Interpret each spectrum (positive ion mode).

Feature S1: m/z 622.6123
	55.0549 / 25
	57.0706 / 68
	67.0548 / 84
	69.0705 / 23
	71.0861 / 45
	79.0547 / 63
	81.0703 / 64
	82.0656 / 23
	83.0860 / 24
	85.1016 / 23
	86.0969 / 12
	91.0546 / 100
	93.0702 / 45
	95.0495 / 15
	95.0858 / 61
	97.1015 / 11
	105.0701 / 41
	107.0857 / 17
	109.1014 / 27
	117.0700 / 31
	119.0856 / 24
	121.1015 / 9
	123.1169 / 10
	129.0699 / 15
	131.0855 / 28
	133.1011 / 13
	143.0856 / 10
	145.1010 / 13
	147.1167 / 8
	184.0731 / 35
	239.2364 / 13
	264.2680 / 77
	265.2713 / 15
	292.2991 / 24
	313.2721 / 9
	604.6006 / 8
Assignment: ceramide; Cer 40:1;O2; C40H79NO3; [M+H]+. Only the total of carbons and double bonds is known. RT = 5.5 min.
Peak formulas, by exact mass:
  292.2991 C20H38N+
  264.2680 C18H34N+
  239.2364 C16H31O+
  147.1167 C11H15+
  145.1010 C11H13+
  143.0856 C11H11+
  133.1011 C10H13+
  131.0855 C10H11+
  129.0699 C10H9+
  123.1169 C9H15+
  121.1015 C9H13+
  119.0856 C9H11+
  117.0700 C9H9+
  109.1014 C8H13+
  107.0857 C8H11+
  105.0701 C8H9+
  97.1015 C7H13+
  95.0858 C7H11+
  95.0495 C6H7O+
  93.0702 C7H9+
  91.0546 C7H7+
  85.1016 C6H13+
  83.0860 C6H11+
  82.0656 C5H8N+
  81.0703 C6H9+
  79.0547 C6H7+
  71.0861 C5H11+
  69.0705 C5H9+
  67.0548 C5H7+
  57.0706 C4H9+
  55.0549 C4H7+

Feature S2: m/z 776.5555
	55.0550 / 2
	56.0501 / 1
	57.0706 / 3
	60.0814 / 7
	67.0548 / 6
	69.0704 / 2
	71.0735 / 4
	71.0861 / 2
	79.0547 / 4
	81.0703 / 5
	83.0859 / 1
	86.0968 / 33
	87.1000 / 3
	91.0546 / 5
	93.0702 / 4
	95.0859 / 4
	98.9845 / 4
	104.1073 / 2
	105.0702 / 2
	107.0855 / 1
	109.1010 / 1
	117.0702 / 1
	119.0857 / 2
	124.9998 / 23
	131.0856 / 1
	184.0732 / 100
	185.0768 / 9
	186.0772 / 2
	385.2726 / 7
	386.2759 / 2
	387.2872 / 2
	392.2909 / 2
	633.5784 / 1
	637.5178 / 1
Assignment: The ion is C45H79NO7P+. Likely class: Glycerophospholipids. RT = 5.5 min.
Peak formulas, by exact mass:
  184.0732 C5H15NO4P+
  124.9998 C2H6O4P+
  98.9845 H4O4P+
  91.0546 C7H7+
  86.0968 C5H12N+
  81.0703 C6H9+
  79.0547 C6H7+
  67.0548 C5H7+
  60.0814 C3H10N+

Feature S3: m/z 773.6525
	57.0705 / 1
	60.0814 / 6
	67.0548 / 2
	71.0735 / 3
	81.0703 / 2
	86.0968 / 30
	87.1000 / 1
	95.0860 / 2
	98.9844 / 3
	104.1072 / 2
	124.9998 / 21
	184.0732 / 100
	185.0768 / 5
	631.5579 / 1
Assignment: Level 3: SM 39:1;O2 | C44H89N2O6P | [M+H]+. RT = 5.5 min.
Peak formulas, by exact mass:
  184.0732 C5H15NO4P+
  124.9998 C2H6O4P+
  86.0968 C5H12N+
  60.0814 C3H10N+

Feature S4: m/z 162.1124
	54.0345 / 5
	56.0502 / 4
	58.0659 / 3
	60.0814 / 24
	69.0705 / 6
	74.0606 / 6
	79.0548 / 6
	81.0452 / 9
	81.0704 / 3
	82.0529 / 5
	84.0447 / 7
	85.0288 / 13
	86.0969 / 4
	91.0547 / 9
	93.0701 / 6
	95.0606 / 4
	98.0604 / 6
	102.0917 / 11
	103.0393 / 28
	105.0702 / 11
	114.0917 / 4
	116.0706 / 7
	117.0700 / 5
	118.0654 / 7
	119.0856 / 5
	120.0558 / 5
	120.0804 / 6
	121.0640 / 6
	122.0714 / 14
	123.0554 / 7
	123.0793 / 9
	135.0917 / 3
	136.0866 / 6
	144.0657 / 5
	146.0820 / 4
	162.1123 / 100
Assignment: The ion is C7H16NO3+. Likely class: Organonitrogen compounds. RT = 5.6 min.
Peak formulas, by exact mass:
  162.1123 C7H16NO3+ (precursor)
  146.0820 C6H12NO3+ loss of CH4
  116.0706 C5H10NO2+ loss of C2H6O
  114.0917 C6H12NO+ loss of CH4O2
  103.0393 C4H7O3+ loss of C3H9N
  102.0917 C5H12NO+ loss of C2H4O2
  98.0604 C5H8NO+ loss of C2H8O2
  91.0547 C7H7+ loss of H9NO3
  86.0969 C5H12N+ loss of C2H4O3
  85.0288 C4H5O2+ loss of C3H11NO
  84.0447 C4H6NO+ loss of C3H10O2
  81.0704 C6H9+ loss of CH7NO3
  79.0548 C6H7+ loss of CH9NO3
  74.0606 C3H8NO+ loss of C4H8O2
  69.0705 C5H9+ loss of C2H7NO3
  60.0814 C3H10N+ loss of C4H6O3
  58.0659 C3H8N+ loss of C4H8O3
  56.0502 C3H6N+ loss of C4H10O3
  54.0345 C3H4N+ loss of C4H12O3

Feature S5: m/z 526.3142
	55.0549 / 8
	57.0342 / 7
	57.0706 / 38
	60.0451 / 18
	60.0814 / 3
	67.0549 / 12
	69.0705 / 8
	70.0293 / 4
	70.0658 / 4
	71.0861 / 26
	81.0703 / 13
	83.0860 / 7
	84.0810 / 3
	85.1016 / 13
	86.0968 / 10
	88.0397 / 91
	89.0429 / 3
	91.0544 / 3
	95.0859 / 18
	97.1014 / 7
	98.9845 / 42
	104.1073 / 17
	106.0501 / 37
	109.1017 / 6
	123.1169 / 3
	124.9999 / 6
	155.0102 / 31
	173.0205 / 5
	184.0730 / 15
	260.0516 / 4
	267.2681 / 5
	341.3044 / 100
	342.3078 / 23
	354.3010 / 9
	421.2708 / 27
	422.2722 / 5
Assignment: [M+H]+ of LPS 18:0, C24H48NO9P. RT = 5.7 min.
Peak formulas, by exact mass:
  421.2708 C21H42O6P+ loss of C3H7NO3
  354.3010 C21H40NO3+ loss of C3H9O6P
  341.3044 C21H41O3+ loss of C3H8NO6P
  267.2681 C18H35O+
  184.0730 C5H15NO4P+
  173.0205 C3H10O6P+
  155.0102 C3H8O5P+
  124.9999 C2H6O4P+
  109.1017 C8H13+
  106.0501 C3H8NO3+
  104.1073 C5H14NO+
  98.9845 H4O4P+
  97.1014 C7H13+
  95.0859 C7H11+
  88.0397 C3H6NO2+
  86.0968 C5H12N+
  85.1016 C6H13+
  83.0860 C6H11+
  81.0703 C6H9+
  71.0861 C5H11+
  70.0293 C3H4NO+
  69.0705 C5H9+
  67.0549 C5H7+
  60.0451 C2H6NO+
  57.0706 C4H9+
  57.0342 C3H5O+
  55.0549 C4H7+

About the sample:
Source: Mus musculus
Instrument: Q Exactive Plus
Preparation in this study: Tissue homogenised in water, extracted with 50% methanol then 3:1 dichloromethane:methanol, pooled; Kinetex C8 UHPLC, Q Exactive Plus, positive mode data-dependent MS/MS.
Run details: method: C8 column, positive mode, Q Exactive Plus; treatment: infected, benznidazole; strain: C3H/HeJ; time: 17 days after infection; health: acute Chagas disease; material: oesophagus
Data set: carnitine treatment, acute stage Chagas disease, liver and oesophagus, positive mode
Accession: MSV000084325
